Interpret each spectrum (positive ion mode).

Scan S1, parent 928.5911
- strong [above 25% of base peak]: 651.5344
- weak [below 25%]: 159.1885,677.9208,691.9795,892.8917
phosphatidylinositol; PI 40:6; C49H83O13P; [M+NH4]+.

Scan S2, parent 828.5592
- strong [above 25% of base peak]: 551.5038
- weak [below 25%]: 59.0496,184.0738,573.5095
Level 3: PI 32:0 | C41H79O13P | [M+NH4]+. Sum composition; the individual chains are not resolved.

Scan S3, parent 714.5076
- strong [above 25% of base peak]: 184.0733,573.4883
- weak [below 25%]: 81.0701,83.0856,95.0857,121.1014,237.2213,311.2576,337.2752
Assigned ions: 573.4883 C37H65O4+, 184.0733 C5H15NO4P+. The ion is C39H73NO8P+. Likely class: Glycerophospholipids.

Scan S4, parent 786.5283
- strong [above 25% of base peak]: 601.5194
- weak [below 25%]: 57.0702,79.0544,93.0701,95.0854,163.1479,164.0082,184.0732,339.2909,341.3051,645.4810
Peaks explained: 601.5194 C39H69O4+, 341.3051 C21H41O3+, 95.0854 C7H11+. PS 36:3, C42H76NO10P, [M+H]+; phosphatidylserine by its class-specific fragments.

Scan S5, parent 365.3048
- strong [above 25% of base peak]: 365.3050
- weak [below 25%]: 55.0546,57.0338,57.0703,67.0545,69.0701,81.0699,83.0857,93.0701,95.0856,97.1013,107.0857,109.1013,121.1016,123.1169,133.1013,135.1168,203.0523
Assigned ions: 109.1013 C8H13+, 95.0856 C7H11+, 83.0857 C6H11+, 81.0699 C6H9+, 69.0701 C5H9+, 67.0545 C5H7+. The ion is C23H41O3+. Likely class: Glycerolipids.

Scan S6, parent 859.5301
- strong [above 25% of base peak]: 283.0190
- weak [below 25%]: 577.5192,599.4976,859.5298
C43H81NaO13P+; most likely C43H81O13P as [M+Na]+. No structure assigned. Likely class: Glycerophospholipids.

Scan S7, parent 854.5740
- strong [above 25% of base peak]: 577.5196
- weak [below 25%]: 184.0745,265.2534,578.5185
Level 3: PI 34:1 | C43H81O13P | [M+NH4]+.

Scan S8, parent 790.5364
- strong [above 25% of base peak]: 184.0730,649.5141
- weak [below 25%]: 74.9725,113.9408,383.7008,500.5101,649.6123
Formula only (level 4): ion C45H77NO8P+; adduct uncertain.

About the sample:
Organism: Homo sapiens
Acquired on: Thermo Q Exactive Orbitrap
Material: prostate cancer cells
Strain: 22Rv1
Genotype: THEM6 knockout 2 (CRISPR)
Extract: butanol-methanol 1:1
Sample: condition: 22rv1_T6_KO2; chromatography: Reversed phase; Acquity CSH C18 (100 x 2.1mm, 1.7um)
Title: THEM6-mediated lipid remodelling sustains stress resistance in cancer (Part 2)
